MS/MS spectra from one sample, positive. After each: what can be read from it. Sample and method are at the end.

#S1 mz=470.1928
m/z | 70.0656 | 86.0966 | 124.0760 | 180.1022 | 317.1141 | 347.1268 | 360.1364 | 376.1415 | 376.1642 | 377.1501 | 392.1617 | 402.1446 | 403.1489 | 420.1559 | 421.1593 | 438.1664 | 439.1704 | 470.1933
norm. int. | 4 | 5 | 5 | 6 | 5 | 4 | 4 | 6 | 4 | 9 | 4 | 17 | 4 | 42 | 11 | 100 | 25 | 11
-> Likely formula C24H27N3O7 ([M+H]+, ion C24H28N3O7+). It comes off at 3.1 min.
Annotated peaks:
470.1933: C24H28N3O7+ (precursor)
438.1664: C23H24N3O6+ (loss of CH4O)
420.1559: C23H22N3O5+ (loss of CH6O2)
402.1446: C23H20N3O4+ (loss of CH8O3)
377.1501: C22H21N2O4+ (loss of C2H7NO3)
317.1141: C16H17N2O5+
180.1022: C10H14NO2+
124.0760: C7H10NO+
86.0966: C5H12N+
70.0656: C4H8N+

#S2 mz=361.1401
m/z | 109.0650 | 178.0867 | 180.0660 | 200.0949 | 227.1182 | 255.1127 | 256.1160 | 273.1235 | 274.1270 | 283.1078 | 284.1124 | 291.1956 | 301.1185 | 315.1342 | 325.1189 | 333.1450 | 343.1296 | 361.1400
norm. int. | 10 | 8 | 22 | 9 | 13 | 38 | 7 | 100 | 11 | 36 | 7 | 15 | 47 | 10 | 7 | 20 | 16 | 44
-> Likely formula C18H20N2O6 ([M+H]+, ion C18H21N2O6+). It comes off at 3.1 min.
Annotated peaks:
361.1400: C18H21N2O6+ (precursor)
343.1296: C18H19N2O5+ (loss of H2O)
333.1450: C17H21N2O5+ (loss of CO)
325.1189: C18H17N2O4+ (loss of 2 H2O)
315.1342: C17H19N2O4+ (loss of CH2O2)
301.1185: C16H17N2O4+ (loss of C2H4O2)
283.1078: C16H15N2O3+ (loss of C2H6O3)
273.1235: C15H17N2O3+ (loss of C3H4O3)
255.1127: C15H15N2O2+
227.1182: C14H15N2O+
180.0660: C9H10NO3+
178.0867: C10H12NO2+
109.0650: C7H9O+
Chance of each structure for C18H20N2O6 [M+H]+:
CC1=C(CCC(=O)O)C(=Cc2[nH]c(C=O)c(C)c2CCC(=O)O)NC1=O (in silico), p=9%
Cc1c(-c2[nH]c(C=O)c(CCC(=O)O)c2C)[nH]c(C=O)c1CCC(=O)O (in silico), p=3%
Cc1c(C=O)[nH]c(-c2[nH]c(C=O)c(C)c2CCC(=O)O)c1CCC(=O)O (in silico), p=3%
other, p=85%

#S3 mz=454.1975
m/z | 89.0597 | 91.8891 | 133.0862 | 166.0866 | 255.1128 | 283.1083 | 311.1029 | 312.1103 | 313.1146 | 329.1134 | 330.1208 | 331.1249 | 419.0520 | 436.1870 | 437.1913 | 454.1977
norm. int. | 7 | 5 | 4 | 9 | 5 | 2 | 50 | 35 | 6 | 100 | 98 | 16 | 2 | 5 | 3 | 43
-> Level 4: C24H27N3O6 | [M+H]+. It comes off at 3.1 min.
Annotated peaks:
454.1977: C24H28N3O6+ (precursor)
436.1870: C24H26N3O5+ (loss of H2O)
330.1208: C17H18N2O5+•
329.1134: C17H17N2O5+
312.1103: C17H16N2O4+•
311.1029: C17H15N2O4+
255.1128: C15H15N2O2+
166.0866: C9H12NO2+

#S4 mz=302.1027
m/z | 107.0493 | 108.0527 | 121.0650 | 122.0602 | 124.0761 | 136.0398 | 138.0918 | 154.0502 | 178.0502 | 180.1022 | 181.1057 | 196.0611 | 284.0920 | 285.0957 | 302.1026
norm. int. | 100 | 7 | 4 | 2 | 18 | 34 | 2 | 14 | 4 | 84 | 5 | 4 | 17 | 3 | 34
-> Likely formula C16H15NO5 ([M+H]+, ion C16H16NO5+). Likely class: Benzene and substituted derivatives. It comes off at 3.2 min.
Annotated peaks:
302.1026: C16H16NO5+ (precursor)
284.0920: C16H14NO4+ (loss of H2O)
178.0502: C9H8NO3+
154.0502: C7H8NO3+
136.0398: C7H6NO2+
124.0761: C7H10NO+
121.0650: C8H9O+
107.0493: C7H7O+

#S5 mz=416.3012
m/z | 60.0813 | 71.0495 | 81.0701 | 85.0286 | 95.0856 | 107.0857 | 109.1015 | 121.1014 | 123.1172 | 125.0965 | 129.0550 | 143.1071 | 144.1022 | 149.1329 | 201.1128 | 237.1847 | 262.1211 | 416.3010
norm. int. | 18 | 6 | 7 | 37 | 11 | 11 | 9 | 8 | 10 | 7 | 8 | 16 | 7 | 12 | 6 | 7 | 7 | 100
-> Fragments are those of a acylcarnitine. Mass fits CAR 15:1;O2, C22H41NO6, as [M+H]+. Only the carbons, unsaturation and extra oxygens of the chain are known. It comes off at 3.2 min.
Annotated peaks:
416.3010: C22H42NO6+ (precursor)
237.1847: C15H25O2+
201.1128: C10H17O4+
149.1329: C11H17+
144.1022: C7H14NO2+
143.1071: C8H15O2+
129.0550: C6H9O3+
125.0965: C8H13O+
123.1172: C9H15+
121.1014: C9H13+
109.1015: C8H13+
107.0857: C8H11+
95.0856: C7H11+
85.0286: C4H5O2+
81.0701: C6H9+
71.0495: C4H7O+
60.0813: C3H10N+

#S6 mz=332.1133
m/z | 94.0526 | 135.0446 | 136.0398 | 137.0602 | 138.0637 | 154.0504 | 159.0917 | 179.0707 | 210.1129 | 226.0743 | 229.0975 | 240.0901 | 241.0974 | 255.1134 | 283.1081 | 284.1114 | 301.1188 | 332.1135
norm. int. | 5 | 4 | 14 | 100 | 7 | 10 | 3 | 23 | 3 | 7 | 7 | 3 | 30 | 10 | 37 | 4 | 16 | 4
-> Likely formula C17H17NO6 ([M+H]+, ion C17H18NO6+). Likely class: Benzene and substituted derivatives. It comes off at 3.2 min.
Annotated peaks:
332.1135: C17H18NO6+ (precursor)
179.0707: C10H11O3+
154.0504: C7H8NO3+
137.0602: C8H9O2+
136.0398: C7H6NO2+
Chance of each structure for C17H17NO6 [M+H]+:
COc1cc(CCC(=O)Nc2ccc(O)cc2C(=O)O)ccc1O (in silico), p=14%
COc1cc(CCC(=O)Nc2cc(O)ccc2C(=O)O)ccc1O, p=8%
other, p=78%

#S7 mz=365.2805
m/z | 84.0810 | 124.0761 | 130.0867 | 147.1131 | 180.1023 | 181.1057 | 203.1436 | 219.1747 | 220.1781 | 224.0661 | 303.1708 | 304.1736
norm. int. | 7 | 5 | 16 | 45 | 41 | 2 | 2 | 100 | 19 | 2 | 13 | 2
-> Likely formula C21H36N2O3 ([M+H]+, ion C21H37N2O3+). Likely class: Carboxylic acids and derivatives. It comes off at 3.2 min.
Annotated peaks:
219.1747: C15H23O+
180.1023: C10H14NO2+
147.1131: C6H15N2O2+
130.0867: C6H12NO2+
124.0761: C7H10NO+
84.0810: C5H10N+
Chance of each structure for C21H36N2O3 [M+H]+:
CC(C)(C)c1cc(CNCCCCC(N)C(=O)O)cc(C(C)(C)C)c1O (in silico), p=20%
other, p=80%

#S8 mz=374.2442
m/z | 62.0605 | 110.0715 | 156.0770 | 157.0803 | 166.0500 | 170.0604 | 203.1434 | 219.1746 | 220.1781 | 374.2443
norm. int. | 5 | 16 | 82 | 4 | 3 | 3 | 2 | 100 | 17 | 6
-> Likely formula C21H31N3O3 ([M+H]+, ion C21H32N3O3+). Likely class: Carboxylic acids and derivatives. It comes off at 3.3 min.
Annotated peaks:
374.2443: C21H32N3O3+ (precursor)
219.1746: C15H23O+
156.0770: C6H10N3O2+
110.0715: C5H8N3+
62.0605: C2H8NO+
Chance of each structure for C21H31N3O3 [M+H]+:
CC(C)(C)c1cc(CNC(Cc2cnc[nH]2)C(=O)O)cc(C(C)(C)C)c1O (in silico), p=20%
other, p=80%

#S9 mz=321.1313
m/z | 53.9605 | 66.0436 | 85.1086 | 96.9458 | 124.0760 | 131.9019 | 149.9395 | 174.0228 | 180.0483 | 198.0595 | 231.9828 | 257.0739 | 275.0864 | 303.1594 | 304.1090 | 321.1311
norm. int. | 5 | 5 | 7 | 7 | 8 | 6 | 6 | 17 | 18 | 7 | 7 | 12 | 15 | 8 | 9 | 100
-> Not annotated. It comes off at 3.3 min.

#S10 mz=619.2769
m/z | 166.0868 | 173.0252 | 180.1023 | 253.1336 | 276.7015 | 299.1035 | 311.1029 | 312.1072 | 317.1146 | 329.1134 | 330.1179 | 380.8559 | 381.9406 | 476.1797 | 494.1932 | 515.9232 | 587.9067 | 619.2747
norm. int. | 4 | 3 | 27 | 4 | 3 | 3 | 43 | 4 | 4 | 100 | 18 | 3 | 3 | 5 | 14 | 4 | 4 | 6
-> Likely formula C33H38N4O8 ([M+H]+, ion C33H39N4O8+). Likely class: Tetrapyrroles and derivatives. It comes off at 3.5 min.
Annotated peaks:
619.2747: C33H39N4O8+ (precursor)
494.1932: C26H28N3O7+
329.1134: C17H17N2O5+
317.1146: C16H17N2O5+
311.1029: C17H15N2O4+
180.1023: C10H14NO2+
166.0868: C9H12NO2+

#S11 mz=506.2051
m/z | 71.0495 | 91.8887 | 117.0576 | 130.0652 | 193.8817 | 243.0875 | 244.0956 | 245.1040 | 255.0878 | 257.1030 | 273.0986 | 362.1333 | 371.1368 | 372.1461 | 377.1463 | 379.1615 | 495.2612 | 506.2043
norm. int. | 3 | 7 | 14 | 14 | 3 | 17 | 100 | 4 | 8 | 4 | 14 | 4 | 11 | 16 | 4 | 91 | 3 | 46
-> Unassigned. It comes off at 3.5 min.

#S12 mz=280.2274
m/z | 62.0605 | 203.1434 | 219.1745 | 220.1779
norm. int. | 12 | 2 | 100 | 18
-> Likely formula C17H29NO2 ([M+H]+, ion C17H30NO2+). Likely class: Benzene and substituted derivatives. It comes off at 3.6 min.
Annotated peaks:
219.1745: C15H23O+ (loss of C2H7NO)
62.0605: C2H8NO+
Chance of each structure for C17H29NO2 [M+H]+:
2,6-ditert-butyl-4-[(2-hydroxyethylamino)methyl]phenol, CC(C)(C)c1cc(CNCCO)cc(C(C)(C)C)c1O, p=35%
other, p=65%

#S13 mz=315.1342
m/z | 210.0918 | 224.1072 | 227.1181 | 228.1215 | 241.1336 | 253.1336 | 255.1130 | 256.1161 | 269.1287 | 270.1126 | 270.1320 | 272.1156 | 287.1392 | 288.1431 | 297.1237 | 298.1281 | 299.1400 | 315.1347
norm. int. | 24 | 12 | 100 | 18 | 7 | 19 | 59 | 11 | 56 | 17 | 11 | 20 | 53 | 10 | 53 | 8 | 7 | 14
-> Likely formula C17H18N2O4 ([M+H]+, ion C17H19N2O4+). Likely class: Tetrapyrroles and derivatives. It comes off at 3.7 min.
Annotated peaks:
315.1347: C17H19N2O4+ (precursor)
297.1237: C17H17N2O3+ (loss of H2O)
287.1392: C16H19N2O3+ (loss of CO)
272.1156: C15H16N2O3+•
270.1126: C16H16NO3+ (loss of CH3NO)
269.1287: C16H17N2O2+ (loss of CH2O2)
255.1130: C15H15N2O2+ (loss of C2H4O2)
253.1336: C16H17N2O+ (loss of CH2O3)
241.1336: C15H17N2O+ (loss of C2H2O3)
227.1181: C14H15N2O+ (loss of C3H4O3)
224.1072: C15H14NO+ (loss of C2H5NO3)
210.0918: C14H12NO+
Chance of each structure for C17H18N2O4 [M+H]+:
C=CC1=C(C)C(=O)NC1=Cc1[nH]c(C=O)c(CCC(=O)O)c1C, p=18%
C=CC1=C(C)C(=Cc2[nH]c(C=O)c(CCC(=O)O)c2C)NC1=O, p=9%
other, p=73%

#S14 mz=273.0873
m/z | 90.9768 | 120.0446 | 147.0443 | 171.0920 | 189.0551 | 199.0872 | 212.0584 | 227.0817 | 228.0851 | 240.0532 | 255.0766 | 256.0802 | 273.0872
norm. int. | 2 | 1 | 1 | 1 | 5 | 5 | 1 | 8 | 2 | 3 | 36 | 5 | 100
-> Likely formula C14H12N2O4 ([M+H]+, ion C14H13N2O4+). It comes off at 3.7 min.
Annotated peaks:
273.0872: C14H13N2O4+ (precursor)
255.0766: C14H11N2O3+ (loss of H2O)
227.0817: C13H11N2O2+ (loss of CH2O2)
199.0872: C12H11N2O+ (loss of C2H2O3)
189.0551: C11H9O3+ (loss of C3H4N2O)
120.0446: C7H6NO+

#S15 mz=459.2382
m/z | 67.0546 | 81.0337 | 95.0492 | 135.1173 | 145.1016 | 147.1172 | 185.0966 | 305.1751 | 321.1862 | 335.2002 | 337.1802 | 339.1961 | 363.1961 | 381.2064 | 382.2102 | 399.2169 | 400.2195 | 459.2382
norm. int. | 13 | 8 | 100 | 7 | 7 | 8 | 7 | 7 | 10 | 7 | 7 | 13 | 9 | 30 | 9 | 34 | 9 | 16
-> Ion formula C26H35O7+; adduct and structure open. It comes off at 3.8 min.
Annotated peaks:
459.2382: C26H35O7+ (precursor)
399.2169: C24H31O5+ (loss of C2H4O2)
381.2064: C24H29O4+ (loss of C2H6O3)
363.1961: C24H27O3+ (loss of C2H8O4)
339.1961: C22H27O3+
337.1802: C22H25O3+
335.2002: C23H27O2+
321.1862: C22H25O2+
305.1751: C18H25O4+
185.0966: C13H13O+
147.1172: C11H15+
145.1016: C11H13+
135.1173: C10H15+
95.0492: C6H7O+
81.0337: C5H5O+
67.0546: C5H7+

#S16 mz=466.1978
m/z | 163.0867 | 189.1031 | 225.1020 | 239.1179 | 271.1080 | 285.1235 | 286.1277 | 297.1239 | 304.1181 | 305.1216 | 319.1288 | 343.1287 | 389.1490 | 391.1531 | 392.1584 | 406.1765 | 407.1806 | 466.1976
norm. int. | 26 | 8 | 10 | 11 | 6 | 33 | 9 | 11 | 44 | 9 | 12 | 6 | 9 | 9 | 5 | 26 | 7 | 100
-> Likely formula C25H27N3O6 ([M+H]+, ion C25H28N3O6+). Likely class: Tetrapyrroles and derivatives. It comes off at 3.8 min.
Annotated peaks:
466.1976: C25H28N3O6+ (precursor)
406.1765: C23H24N3O4+ (loss of C2H4O2)
391.1531: C22H21N3O4+•
343.1287: C18H19N2O5+
319.1288: C16H19N2O5+
304.1181: C16H18NO5+
297.1239: C17H17N2O3+
285.1235: C16H17N2O3+
271.1080: C15H15N2O3+
239.1179: C15H15N2O+
225.1020: C14H13N2O+
189.1031: C11H13N2O+
163.0867: C9H11N2O+
Chance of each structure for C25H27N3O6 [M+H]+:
Uroerythrin, C=CC1=C(C)C(=O)N=C1C=c1[nH]c(=Cc2[nH]c(O)c(C)c2CCC(=O)O)c(CCC(=O)O)c1C, p=29%
C=CC1=C(C)C(=Cc2[nH]c(C=C3NC(=O)C(C)=C3CCC(=O)O)c(CCC(=O)O)c2C)NC1=O, p=25%
other, p=46%

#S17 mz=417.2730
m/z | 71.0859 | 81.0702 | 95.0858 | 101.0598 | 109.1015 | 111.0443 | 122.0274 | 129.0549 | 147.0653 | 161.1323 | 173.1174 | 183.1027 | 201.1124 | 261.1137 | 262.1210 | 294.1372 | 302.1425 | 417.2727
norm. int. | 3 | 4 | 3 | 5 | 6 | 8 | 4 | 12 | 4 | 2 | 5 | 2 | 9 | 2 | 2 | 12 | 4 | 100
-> Ion formula C22H38N2NaO4+; adduct and structure open. This ion alone may not settle the call. It comes off at 3.8 min.
Annotated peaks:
417.2727: C22H38N2NaO4+ (precursor)
201.1124: C10H17O4+
183.1027: C10H15O3+
173.1174: C9H17O3+
161.1323: C12H17+
147.0653: C6H11O4+
129.0549: C6H9O3+
111.0443: C6H7O2+
109.1015: C8H13+
101.0598: C5H9O2+
95.0858: C7H11+
81.0702: C6H9+
71.0859: C5H11+

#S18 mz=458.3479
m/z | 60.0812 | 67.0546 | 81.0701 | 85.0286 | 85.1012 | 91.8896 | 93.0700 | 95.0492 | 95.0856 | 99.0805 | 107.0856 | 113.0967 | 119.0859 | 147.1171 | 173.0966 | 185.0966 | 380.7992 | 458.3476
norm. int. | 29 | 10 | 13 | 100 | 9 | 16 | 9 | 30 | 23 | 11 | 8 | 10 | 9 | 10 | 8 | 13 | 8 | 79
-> acylcarnitine; CAR 18:1;O2; C25H47NO6; [M+H]+. It comes off at 3.9 min.
Annotated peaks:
458.3476: C25H48NO6+ (precursor)
185.0966: C13H13O+
173.0966: C12H13O+
147.1171: C11H15+
119.0859: C9H11+
113.0967: C7H13O+
107.0856: C8H11+
99.0805: C6H11O+
95.0856: C7H11+
95.0492: C6H7O+
93.0700: C7H9+
85.1012: C6H13+
85.0286: C4H5O2+
81.0701: C6H9+
67.0546: C5H7+
60.0812: C3H10N+

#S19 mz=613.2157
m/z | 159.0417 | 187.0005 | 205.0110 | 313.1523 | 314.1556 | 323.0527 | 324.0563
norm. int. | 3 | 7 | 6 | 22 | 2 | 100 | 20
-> Formula only (level 4): C32H31F3N2O7, [M+H]+. It comes off at 4.0 min.
Annotated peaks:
205.0110: C8H4F3O3+

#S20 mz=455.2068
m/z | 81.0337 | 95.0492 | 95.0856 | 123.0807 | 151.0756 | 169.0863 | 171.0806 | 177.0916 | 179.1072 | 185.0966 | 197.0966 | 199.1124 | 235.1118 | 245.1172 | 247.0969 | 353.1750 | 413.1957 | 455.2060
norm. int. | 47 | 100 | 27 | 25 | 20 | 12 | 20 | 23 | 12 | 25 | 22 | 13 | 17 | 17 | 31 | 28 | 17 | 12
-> Ion formula C26H31O7+; adduct and structure open. It comes off at 4.0 min.
Annotated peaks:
455.2060: C26H31O7+ (precursor)
413.1957: C24H29O6+ (loss of C2H2O)
353.1750: C22H25O4+
247.0969: C14H15O4+
245.1172: C15H17O3+
235.1118: C17H15O+
199.1124: C14H15O+
197.0966: C14H13O+
185.0966: C13H13O+
179.1072: C11H15O2+
177.0916: C11H13O2+
171.0806: C12H11O+
169.0863: C9H13O3+
151.0756: C9H11O2+
123.0807: C8H11O+
95.0856: C7H11+
95.0492: C6H7O+
81.0337: C5H5O+

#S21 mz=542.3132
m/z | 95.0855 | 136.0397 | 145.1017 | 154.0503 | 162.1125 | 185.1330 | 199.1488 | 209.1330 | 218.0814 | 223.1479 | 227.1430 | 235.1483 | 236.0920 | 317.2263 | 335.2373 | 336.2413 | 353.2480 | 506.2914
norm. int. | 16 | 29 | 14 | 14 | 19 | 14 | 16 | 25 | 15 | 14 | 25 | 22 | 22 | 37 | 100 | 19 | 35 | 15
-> Level 4: C28H47NO7S | [M+H]+. It comes off at 4.2 min.
Annotated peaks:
236.0920: C12H14NO4+
235.1483: C18H19+
227.1430: C16H19O+
223.1479: C17H19+
218.0814: C12H12NO3+
209.1330: C16H17+
199.1488: C15H19+
185.1330: C14H17+
162.1125: C7H16NO3+
154.0503: C7H8NO3+
145.1017: C11H13+
136.0397: C7H6NO2+
95.0855: C7H11+

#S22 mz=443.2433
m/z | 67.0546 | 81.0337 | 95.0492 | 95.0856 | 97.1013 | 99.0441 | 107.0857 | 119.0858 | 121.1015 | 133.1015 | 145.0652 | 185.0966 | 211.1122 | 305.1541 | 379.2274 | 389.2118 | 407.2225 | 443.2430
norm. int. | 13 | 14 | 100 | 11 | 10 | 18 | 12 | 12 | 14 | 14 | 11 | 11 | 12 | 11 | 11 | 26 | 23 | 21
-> Ion formula C26H35O6+; adduct and structure open. It comes off at 4.3 min.
Annotated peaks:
443.2430: C26H35O6+ (precursor)
407.2225: C26H31O4+ (loss of 2 H2O)
389.2118: C26H29O3+ (loss of 3 H2O)
379.2274: C25H31O3+ (loss of CH2O2 + H2O)
211.1122: C15H15O+
185.0966: C13H13O+
145.0652: C10H9O+
133.1015: C10H13+
121.1015: C9H13+
119.0858: C9H11+
107.0857: C8H11+
99.0441: C5H7O2+
97.1013: C7H13+
95.0856: C7H11+
95.0492: C6H7O+
81.0337: C5H5O+
67.0546: C5H7+

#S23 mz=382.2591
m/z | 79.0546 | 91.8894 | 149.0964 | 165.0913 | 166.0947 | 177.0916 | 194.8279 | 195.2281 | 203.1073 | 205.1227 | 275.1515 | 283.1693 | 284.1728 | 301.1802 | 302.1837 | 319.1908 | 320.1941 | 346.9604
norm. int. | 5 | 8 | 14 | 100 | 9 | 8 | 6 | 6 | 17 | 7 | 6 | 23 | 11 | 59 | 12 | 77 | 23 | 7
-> Ion formula C21H36NO5+; adduct and structure open. It comes off at 4.3 min.
Annotated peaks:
319.1908: C19H27O4+ (loss of C2H9NO)
301.1802: C19H25O3+ (loss of C2H11NO2)
283.1693: C19H23O2+ (loss of C2H13NO3)
205.1227: C13H17O2+
203.1073: C13H15O2+
177.0916: C11H13O2+
165.0913: C10H13O2+
149.0964: C10H13O+
79.0546: C6H7+

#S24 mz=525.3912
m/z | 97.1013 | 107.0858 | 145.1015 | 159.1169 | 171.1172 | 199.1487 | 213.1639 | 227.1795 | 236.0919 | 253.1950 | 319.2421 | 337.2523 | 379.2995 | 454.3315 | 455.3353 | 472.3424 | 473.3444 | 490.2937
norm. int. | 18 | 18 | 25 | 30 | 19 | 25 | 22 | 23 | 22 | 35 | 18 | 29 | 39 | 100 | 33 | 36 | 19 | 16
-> Likely formula C29H49NO6 ([M+NH4]+, ion C29H53N2O6+). Likely class: Steroids and steroid derivatives. It comes off at 4.5 min.
Annotated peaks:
472.3424: C29H46NO4+ (loss of 2 H2O + NH3)
454.3315: C29H44NO3+ (loss of H9NO3)
379.2995: C27H39O+
253.1950: C19H25+
236.0919: C12H14NO4+
227.1795: C17H23+
213.1639: C16H21+
199.1487: C15H19+
171.1172: C13H15+
159.1169: C12H15+
145.1015: C11H13+
107.0858: C8H11+
97.1013: C7H13+

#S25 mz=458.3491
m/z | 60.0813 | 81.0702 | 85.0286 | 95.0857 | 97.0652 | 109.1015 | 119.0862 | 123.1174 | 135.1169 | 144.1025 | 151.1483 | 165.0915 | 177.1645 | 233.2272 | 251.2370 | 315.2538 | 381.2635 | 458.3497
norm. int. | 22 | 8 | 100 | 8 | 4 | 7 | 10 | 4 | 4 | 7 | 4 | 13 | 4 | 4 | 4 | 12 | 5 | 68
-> CAR 18:1;O2, C25H47NO6, [M+H]+; acylcarnitine by its class-specific fragments. Only the carbons, unsaturation and extra oxygens of the chain are known. It comes off at 4.5 min.
Annotated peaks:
458.3497: C25H48NO6+ (precursor)
381.2635: C22H37O5+ (loss of C3H11NO)
315.2538: C18H35O4+
233.2272: C17H29+
177.1645: C13H21+
165.0915: C10H13O2+
151.1483: C11H19+
144.1025: C7H14NO2+
135.1169: C10H15+
119.0862: C9H11+
109.1015: C8H13+
95.0857: C7H11+
85.0286: C4H5O2+
81.0702: C6H9+
60.0813: C3H10N+

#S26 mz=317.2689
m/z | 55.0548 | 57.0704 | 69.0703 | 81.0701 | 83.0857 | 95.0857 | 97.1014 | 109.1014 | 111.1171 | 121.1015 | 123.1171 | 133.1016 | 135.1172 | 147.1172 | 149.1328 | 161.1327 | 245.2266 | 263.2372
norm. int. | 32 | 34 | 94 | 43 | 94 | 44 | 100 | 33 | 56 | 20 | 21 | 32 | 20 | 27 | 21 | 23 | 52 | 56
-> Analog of FA 18:1;O2; mass difference +2.0157, +H2. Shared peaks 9, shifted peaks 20. Formula C18H36O4, [M+H]+. The link is tentative. It comes off at 4.6 min.
Annotated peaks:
263.2372: C18H31O+ (loss of 3 H2O)
161.1327: C12H17+
149.1328: C11H17+
147.1172: C11H15+
135.1172: C10H15+
133.1016: C10H13+
123.1171: C9H15+
121.1015: C9H13+
111.1171: C8H15+
109.1014: C8H13+
97.1014: C7H13+
95.0857: C7H11+
83.0857: C6H11+
81.0701: C6H9+
69.0703: C5H9+
57.0704: C4H9+
55.0548: C4H7+

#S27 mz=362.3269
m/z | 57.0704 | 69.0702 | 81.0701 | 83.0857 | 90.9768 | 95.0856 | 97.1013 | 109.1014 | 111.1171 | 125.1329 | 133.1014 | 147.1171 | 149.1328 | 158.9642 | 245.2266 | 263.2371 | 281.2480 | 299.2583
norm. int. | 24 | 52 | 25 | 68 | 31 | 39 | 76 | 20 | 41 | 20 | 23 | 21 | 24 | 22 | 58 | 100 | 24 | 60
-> Likely formula C20H40O4 ([M+NH4]+, ion C20H44NO4+). Likely class: Fatty Acyls. It comes off at 4.6 min.
Annotated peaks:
299.2583: C18H35O3+ (loss of C2H9NO)
281.2480: C18H33O2+ (loss of C2H11NO2)
263.2371: C18H31O+ (loss of C2H13NO3)
245.2266: C18H29+
149.1328: C11H17+
147.1171: C11H15+
133.1014: C10H13+
125.1329: C9H17+
111.1171: C8H15+
109.1014: C8H13+
97.1013: C7H13+
95.0856: C7H11+
83.0857: C6H11+
81.0701: C6H9+
69.0702: C5H9+
57.0704: C4H9+

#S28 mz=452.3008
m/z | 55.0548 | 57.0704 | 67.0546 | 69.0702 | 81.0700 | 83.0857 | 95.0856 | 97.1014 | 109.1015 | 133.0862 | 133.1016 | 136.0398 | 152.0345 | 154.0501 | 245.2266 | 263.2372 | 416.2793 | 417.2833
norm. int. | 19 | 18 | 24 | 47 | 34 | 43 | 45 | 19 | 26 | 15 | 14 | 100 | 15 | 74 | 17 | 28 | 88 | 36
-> Likely formula C25H41NO6 ([M+H]+, ion C25H42NO6+). Likely class: Benzene and substituted derivatives. It comes off at 4.7 min.
Annotated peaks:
416.2793: C25H38NO4+ (loss of 2 H2O)
263.2372: C18H31O+
245.2266: C18H29+
154.0501: C7H8NO3+
152.0345: C7H6NO3+
136.0398: C7H6NO2+
133.1016: C10H13+
109.1015: C8H13+
97.1014: C7H13+
95.0856: C7H11+
83.0857: C6H11+
81.0700: C6H9+
69.0702: C5H9+
67.0546: C5H7+
57.0704: C4H9+
55.0548: C4H7+
Chance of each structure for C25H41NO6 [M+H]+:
CCCCCCCCC(O)C(O)CCCCCCCC(=O)Nc1ccc(O)c(C(=O)O)c1 (in silico), p=17%
other, p=83%

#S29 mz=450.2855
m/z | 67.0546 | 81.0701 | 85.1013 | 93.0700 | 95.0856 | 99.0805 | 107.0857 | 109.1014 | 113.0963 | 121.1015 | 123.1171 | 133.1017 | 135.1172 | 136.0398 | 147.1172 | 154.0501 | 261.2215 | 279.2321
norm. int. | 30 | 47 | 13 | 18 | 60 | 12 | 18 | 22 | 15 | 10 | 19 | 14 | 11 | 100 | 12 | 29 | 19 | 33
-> Ion formula C25H40NO6+; adduct and structure open. It comes off at 4.9 min.
Annotated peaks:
279.2321: C18H31O2+
261.2215: C18H29O+
154.0501: C7H8NO3+
147.1172: C11H15+
136.0398: C7H6NO2+
135.1172: C10H15+
133.1017: C10H13+
123.1171: C9H15+
121.1015: C9H13+
113.0963: C7H13O+
109.1014: C8H13+
107.0857: C8H11+
99.0805: C6H11O+
95.0856: C7H11+
93.0700: C7H9+
85.1013: C6H13+
81.0701: C6H9+
67.0546: C5H7+

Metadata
Source: Homo sapiens
Instrument: Q Exactive
Preparation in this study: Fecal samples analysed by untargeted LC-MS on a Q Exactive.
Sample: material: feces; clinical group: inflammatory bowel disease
Study: IBD Stool Samples Metabolomics
